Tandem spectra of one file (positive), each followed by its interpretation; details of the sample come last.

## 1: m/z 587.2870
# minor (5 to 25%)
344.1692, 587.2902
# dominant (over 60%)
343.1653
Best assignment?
Likely formula C33H38N4O6 ([M+H]+, ion C33H39N4O6+). Likely class: Tetrapyrroles and derivatives. Estimated probability 0.98. Retention 3.6 min.
Structure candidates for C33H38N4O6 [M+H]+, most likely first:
  C=CC1=C(C)C(Cc2[nH]c(C=C3N=C(CC4NC(=O)C(C)=C4C=C)C(C)=C3CCC(=O)O)c(CCC(=O)O)c2C)NC1=O (in silico) (13%)
  none of these (87%)
Peak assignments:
  343.1653: C19H23N2O4+
  587.2902: C33H39N4O6+ (precursor)

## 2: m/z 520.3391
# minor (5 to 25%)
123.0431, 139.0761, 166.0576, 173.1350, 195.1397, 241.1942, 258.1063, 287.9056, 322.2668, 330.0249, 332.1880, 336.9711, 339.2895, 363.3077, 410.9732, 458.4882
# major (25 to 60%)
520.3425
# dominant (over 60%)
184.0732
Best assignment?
Level 3: LPC 18:2 | C26H50NO7P | [M+H]+. The chain is known only by its carbons and double bonds. Retention 5.7 min.
Peak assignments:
  123.0431: C7H7O2+
  184.0732: C5H15NO4P+
  241.1942: C18H25+
  339.2895: C21H39O3+
  520.3425: C26H51NO7P+ (precursor)

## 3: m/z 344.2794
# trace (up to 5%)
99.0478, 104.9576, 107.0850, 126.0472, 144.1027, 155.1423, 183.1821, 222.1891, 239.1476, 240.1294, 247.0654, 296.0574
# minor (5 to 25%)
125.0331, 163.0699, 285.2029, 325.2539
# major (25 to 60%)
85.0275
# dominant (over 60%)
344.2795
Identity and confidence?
Composition C19H38NO4+; not identified further. Likely class: Fatty Acyls. Estimated probability 0.98. Retention 5.0 min.
Peak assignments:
  85.0275: C4H5O2+
  107.0850: C8H11+
  155.1423: C10H19O+
  344.2795: C19H38NO4+ (precursor)

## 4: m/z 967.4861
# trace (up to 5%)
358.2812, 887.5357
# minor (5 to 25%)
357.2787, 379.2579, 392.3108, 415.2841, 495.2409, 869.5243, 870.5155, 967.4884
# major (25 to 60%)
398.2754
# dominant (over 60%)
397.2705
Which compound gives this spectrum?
Composition C48H80NaO14S2+; not identified further. Likely class: Steroids and steroid derivatives. Estimated probability 1.00. Retention 4.4 min.
Peak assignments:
  357.2787: C24H37O2+
  397.2705: C24H38NaO3+
  967.4884: C48H80NaO14S2+ (precursor)

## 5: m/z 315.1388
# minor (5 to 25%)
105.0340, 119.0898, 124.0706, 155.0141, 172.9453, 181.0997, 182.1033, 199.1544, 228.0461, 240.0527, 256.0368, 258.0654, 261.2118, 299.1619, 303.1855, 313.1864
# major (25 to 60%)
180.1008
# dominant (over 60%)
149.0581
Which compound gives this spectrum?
Not annotated. Retention 4.6 min.

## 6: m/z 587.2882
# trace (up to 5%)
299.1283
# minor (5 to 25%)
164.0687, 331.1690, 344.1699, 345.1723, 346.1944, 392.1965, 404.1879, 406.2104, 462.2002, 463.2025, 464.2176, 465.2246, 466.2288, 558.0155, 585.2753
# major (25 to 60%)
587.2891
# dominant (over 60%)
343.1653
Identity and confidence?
Likely formula C33H38N4O6 ([M+H]+, ion C33H39N4O6+). Likely class: Tetrapyrroles and derivatives. Estimated probability 0.90. Retention 4.1 min.
Structure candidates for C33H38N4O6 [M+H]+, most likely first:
  C=CC1=C(C)C(Cc2[nH]c(C=c3[nH]c(=CC4=NC(=O)C(C)C4=CC)c(C)c3CCC(=O)O)c(CCC(=O)O)c2C)NC1=O (45%)
  none of these (55%)
Peak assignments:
  299.1283: C19H15N4+
  331.1690: C23H23O2+
  343.1653: C19H23N2O4+
  392.1965: C23H26N3O3+
  406.2104: C24H28N3O3+
  462.2002: C26H28N3O5+
  464.2176: C26H30N3O5+
  587.2891: C33H39N4O6+ (precursor)

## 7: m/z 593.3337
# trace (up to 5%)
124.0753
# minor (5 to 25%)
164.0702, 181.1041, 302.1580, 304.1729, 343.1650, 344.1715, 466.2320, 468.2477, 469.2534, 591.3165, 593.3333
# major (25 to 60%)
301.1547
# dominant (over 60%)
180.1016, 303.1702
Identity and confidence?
Likely formula C33H44N4O6 ([M+H]+, ion C33H45N4O6+). Likely class: Tetrapyrroles and derivatives. Estimated probability 0.99. Retention 4.7 min.
Structure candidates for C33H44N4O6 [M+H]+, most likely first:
  Urobilinogen, CCC1=C(C)C(Cc2[nH]c(Cc3[nH]c(CC4NC(=O)C(C)=C4CC)c(C)c3CCC(=O)O)c(CCC(=O)O)c2C)NC1=O (47%)
  CCC1=C(C)C(Cc2[nH]c(Cc3[nH]c(CC4NC(=O)C(CC)=C4C)c(C)c3CCC(=O)O)c(CCC(=O)O)c2C)NC1=O (14%)
  none of these (39%)
Peak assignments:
  124.0753: C7H10NO+
  164.0702: C9H10NO2+
  180.1016: C10H14NO2+
  301.1547: C17H21N2O3+
  303.1702: C17H23N2O3+
  343.1650: C19H23N2O4+
  344.1715: C19H24N2O4+•
  466.2320: C26H32N3O5+
  468.2477: C26H34N3O5+
  593.3333: C33H45N4O6+ (precursor)

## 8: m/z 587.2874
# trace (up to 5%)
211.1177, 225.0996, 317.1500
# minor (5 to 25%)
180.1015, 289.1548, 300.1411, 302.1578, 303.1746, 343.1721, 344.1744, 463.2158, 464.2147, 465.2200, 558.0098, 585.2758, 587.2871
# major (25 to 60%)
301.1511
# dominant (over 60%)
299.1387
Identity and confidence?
Likely formula C33H38N4O6 ([M+H]+, ion C33H39N4O6+). Likely class: Tetrapyrroles and derivatives. Estimated probability 0.91. Retention 5.9 min.
Structure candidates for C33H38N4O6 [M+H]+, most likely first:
  C=CC1=C(C)C(=Cc2[nH]c(Cc3[nH]c(CC4NC(=O)C(C)=C4C=C)c(C)c3CCC(=O)O)c(CCC(=O)O)c2C)NC1=O (30%)
  none of these (70%)
Peak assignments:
  180.1015: C10H14NO2+
  289.1548: C16H21N2O3+
  299.1387: C17H19N2O3+
  301.1511: C14H23NO6+•
  303.1746: C22H23O+
  343.1721: C15H25N3O6+•
  587.2871: C33H39N4O6+ (precursor)

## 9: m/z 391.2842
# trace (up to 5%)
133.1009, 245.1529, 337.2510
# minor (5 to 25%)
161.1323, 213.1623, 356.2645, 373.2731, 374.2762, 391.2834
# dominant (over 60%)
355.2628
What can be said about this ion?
Composition C24H39O4+; not identified further. Likely class: Steroids and steroid derivatives. Estimated probability 1.00. Retention 4.5 min.
Peak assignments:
  133.1009: C10H13+
  161.1323: C12H17+
  213.1623: C16H21+
  245.1529: C16H21O2+
  337.2510: C24H33O+ (loss of 3 H2O)
  355.2628: C24H35O2+ (loss of 2 H2O)
  373.2731: C24H37O3+ (loss of H2O)
  391.2834: C24H39O4+ (precursor)

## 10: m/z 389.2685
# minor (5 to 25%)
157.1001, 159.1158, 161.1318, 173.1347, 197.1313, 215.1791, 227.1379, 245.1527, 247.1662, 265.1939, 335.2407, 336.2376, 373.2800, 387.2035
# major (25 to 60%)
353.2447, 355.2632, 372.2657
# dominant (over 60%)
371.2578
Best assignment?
Composition C24H37O4+; not identified further. Estimated probability 0.99. Retention 4.5 min.
Structure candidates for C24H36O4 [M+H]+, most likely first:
  3,12-Diketocholanic acid, CC(CCC(=O)O)C1CCC2C3CCC4CC(=O)CCC4(C)C3CC(=O)C12C (25%)
  3beta-Hydroxy-11-oxo-5beta-chol-8-en-24-oic Acid, CC(CCC(=O)O)C1CCC2C3=C(C(=O)CC21C)C1(C)CCC(O)CC1CC3 (14%)
  3,11-Dioxo-5beta-cholan-24-oic Acid, CC(CCC(=O)O)C1CCC2C3CCC4CC(=O)CCC4(C)C3C(=O)CC12C (8%)
  3,7-Diketocholanic acid, CC(CCC(=O)O)C1CCC2C3C(=O)CC4CC(=O)CCC4(C)C3CCC12C (4%)
  7alpha-hydroxy-3-oxochol-4-en-24-oate, CC(CCC(=O)O)C1CCC2C3C(O)CC4=CC(=O)CCC4(C)C3CCC12C (3%)
  none of these (46%)
Peak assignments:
  157.1001: C12H13+
  159.1158: C12H15+
  161.1318: C12H17+
  197.1313: C15H17+
  215.1791: C16H23+
  245.1527: C16H21O2+
  371.2578: C24H35O3+ (loss of H2O)
  372.2657: C24H36O3+•

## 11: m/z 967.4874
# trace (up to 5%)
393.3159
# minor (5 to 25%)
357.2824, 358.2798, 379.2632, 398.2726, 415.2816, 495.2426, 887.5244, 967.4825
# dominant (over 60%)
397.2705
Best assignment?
Composition C48H80NaO14S2+; not identified further. Likely class: Steroids and steroid derivatives. Estimated probability 1.00. Retention 4.4 min.
Structure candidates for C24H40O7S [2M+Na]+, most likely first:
  CC(CCC(=O)O)C1CCC2C3CCC4CC(OS(=O)(=O)O)CCC4(C)C3CC(O)C12C (30%)
  Ursodeoxycholic acid 3-sulfate, CC(CCC(=O)O)C1CCC2C3C(O)CC4CC(OS(=O)(=O)O)CCC4(C)C3CCC12C (5%)
  none of these (65%)
Peak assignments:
  357.2824: C21H41O2S+
  393.3159: C23H46NaOS+
  397.2705: C24H38NaO3+
  415.2816: C24H40NaO4+
  967.4825: C48H80NaO14S2+ (precursor)

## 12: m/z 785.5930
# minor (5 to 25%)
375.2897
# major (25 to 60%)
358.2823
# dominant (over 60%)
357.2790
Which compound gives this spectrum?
Composition C48H81O8+; not identified further. Likely class: Steroids and steroid derivatives. Estimated probability 1.00. Retention 5.2 min.
Peak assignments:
  357.2790: C24H37O2+
  375.2897: C24H39O3+

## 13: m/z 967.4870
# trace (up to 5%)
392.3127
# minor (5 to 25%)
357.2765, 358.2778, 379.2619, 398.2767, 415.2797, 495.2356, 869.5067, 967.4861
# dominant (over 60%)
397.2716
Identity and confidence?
Composition C48H80NaO14S2+; not identified further. Likely class: Steroids and steroid derivatives. Estimated probability 1.00. Retention 4.4 min.
Structure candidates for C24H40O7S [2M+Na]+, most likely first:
  CC(CCC(=O)O)C1CCC2C3CCC4CC(OS(=O)(=O)O)CCC4(C)C3CC(O)C12C (30%)
  Ursodeoxycholic acid 3-sulfate, CC(CCC(=O)O)C1CCC2C3C(O)CC4CC(OS(=O)(=O)O)CCC4(C)C3CCC12C (5%)
  none of these (65%)
Peak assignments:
  357.2765: C22H38NaO2+
  415.2797: C24H40NaO4+
  869.5067: C46H77O13S+ (loss of C2H3NaOS)
  967.4861: C48H80NaO14S2+ (precursor)

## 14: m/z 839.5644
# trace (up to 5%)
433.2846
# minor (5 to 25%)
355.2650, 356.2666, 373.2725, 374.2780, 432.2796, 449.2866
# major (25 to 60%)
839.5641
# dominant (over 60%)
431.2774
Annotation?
Composition C48H80NaO10+; not identified further. Likely class: Steroids and steroid derivatives. Estimated probability 1.00. Retention 4.5 min.
Peak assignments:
  373.2725: C24H37O3+
  431.2774: C26H39O5+
  449.2866: C24H42NaO6+
  839.5641: C48H80NaO10+ (precursor)

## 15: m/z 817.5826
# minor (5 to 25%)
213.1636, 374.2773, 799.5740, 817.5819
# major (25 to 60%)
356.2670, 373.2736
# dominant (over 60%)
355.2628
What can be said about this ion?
Composition C48H81O10+; not identified further. Likely class: Steroids and steroid derivatives. Estimated probability 1.00. Retention 4.5 min.
Structure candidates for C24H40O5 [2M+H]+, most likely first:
  cholic acid, CC(CCC(=O)O)C1CCC2C3C(O)CC4CC(O)CCC4(C)C3CC(O)C12C (30%)
  none of these (70%)
Peak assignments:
  213.1636: C16H21+
  355.2628: C24H35O2+
  373.2736: C24H37O3+
  817.5819: C48H81O10+ (precursor)

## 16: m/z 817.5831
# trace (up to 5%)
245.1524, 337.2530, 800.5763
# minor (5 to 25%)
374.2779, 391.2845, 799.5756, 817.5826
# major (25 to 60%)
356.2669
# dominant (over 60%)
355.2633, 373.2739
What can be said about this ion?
Composition C48H81O10+; not identified further. Likely class: Steroids and steroid derivatives. Estimated probability 1.00. Retention 4.5 min.
Structure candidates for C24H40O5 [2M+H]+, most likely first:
  cholic acid, CC(CCC(=O)O)C1CCC2C3C(O)CC4CC(O)CCC4(C)C3CC(O)C12C (30%)
  none of these (70%)
Peak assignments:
  245.1524: C16H21O2+
  355.2633: C24H35O2+
  373.2739: C24H37O3+
  391.2845: C24H39O4+
  817.5826: C48H81O10+ (precursor)

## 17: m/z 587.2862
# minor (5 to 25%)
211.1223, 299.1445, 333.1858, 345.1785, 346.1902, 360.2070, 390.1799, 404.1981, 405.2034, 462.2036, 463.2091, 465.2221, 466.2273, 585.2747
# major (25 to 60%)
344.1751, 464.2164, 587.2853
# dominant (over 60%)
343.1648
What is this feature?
Likely formula C33H38N4O6 ([M+H]+, ion C33H39N4O6+). Likely class: Tetrapyrroles and derivatives. Estimated probability 0.90. Retention 4.2 min.
Structure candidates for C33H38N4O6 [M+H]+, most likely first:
  C=CC1=C(C)C(Cc2[nH]c(C=c3[nH]c(=CC4=NC(=O)C(C)C4=CC)c(C)c3CCC(=O)O)c(CCC(=O)O)c2C)NC1=O (45%)
  none of these (55%)
Peak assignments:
  211.1223: C14H15N2+
  343.1648: C19H23N2O4+
  344.1751: C22H22N3O+
  346.1902: C22H24N3O+
  360.2070: C23H26N3O+
  390.1799: C23H24N3O3+
  462.2036: C31H28NO3+
  464.2164: C26H30N3O5+
  587.2853: C33H39N4O6+ (precursor)

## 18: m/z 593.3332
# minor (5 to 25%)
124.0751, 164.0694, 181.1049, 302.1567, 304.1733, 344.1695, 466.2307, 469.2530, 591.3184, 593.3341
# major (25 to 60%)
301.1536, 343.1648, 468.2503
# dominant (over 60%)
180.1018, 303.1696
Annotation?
Likely formula C33H44N4O6 ([M+H]+, ion C33H45N4O6+). Likely class: Tetrapyrroles and derivatives. Estimated probability 0.99. Retention 4.7 min.
Structure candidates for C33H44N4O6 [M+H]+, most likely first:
  Urobilinogen, CCC1=C(C)C(Cc2[nH]c(Cc3[nH]c(CC4NC(=O)C(C)=C4CC)c(C)c3CCC(=O)O)c(CCC(=O)O)c2C)NC1=O (47%)
  CCC1=C(C)C(Cc2[nH]c(Cc3[nH]c(CC4NC(=O)C(CC)=C4C)c(C)c3CCC(=O)O)c(CCC(=O)O)c2C)NC1=O (14%)
  none of these (39%)
Peak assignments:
  124.0751: C7H10NO+
  164.0694: C9H10NO2+
  180.1018: C10H14NO2+
  301.1536: C17H21N2O3+
  303.1696: C17H23N2O3+
  343.1648: C19H23N2O4+
  468.2503: C28H36O6+•
  593.3341: C33H45N4O6+ (precursor)

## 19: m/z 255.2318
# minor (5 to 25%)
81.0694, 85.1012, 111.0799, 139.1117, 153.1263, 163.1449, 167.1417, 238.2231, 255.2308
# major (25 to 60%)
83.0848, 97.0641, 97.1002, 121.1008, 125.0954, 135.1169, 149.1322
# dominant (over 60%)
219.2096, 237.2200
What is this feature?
Composition C16H31O2+; not identified further. Estimated probability 1.00. Retention 5.7 min.
Peak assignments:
  81.0694: C6H9+
  83.0848: C6H11+
  85.1012: C6H13+
  97.0641: C6H9O+
  97.1002: C7H13+
  111.0799: C7H11O+
  121.1008: C9H13+
  125.0954: C8H13O+
  135.1169: C10H15+
  139.1117: C9H15O+
  153.1263: C10H17O+
  167.1417: C11H19O+ (loss of C5H12O)
  219.2096: C16H27+ (loss of 2 H2O)
  237.2200: C16H29O+ (loss of H2O)
  255.2308: C16H31O2+ (precursor)

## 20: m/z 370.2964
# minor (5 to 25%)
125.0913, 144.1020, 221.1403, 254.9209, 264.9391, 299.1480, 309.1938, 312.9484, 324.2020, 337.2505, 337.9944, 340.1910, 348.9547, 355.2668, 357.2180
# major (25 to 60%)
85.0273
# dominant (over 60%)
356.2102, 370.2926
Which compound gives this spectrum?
Level 3: CAR 14:1 | C21H39NO4 | [M+H]+. Retention 5.3 min.
Peak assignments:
  85.0273: C4H5O2+
  144.1020: C7H14NO2+
  370.2926: C21H40NO4+ (precursor)

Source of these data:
Source: Homo sapiens
Instrument: impact
Extract: ethanol-water (9:1)
Method: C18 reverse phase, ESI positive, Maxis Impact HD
Time: day 18
Material: feces
Clinical group: healthy
Study: Malawi Legume Study
Tags: Stool, metabolomics
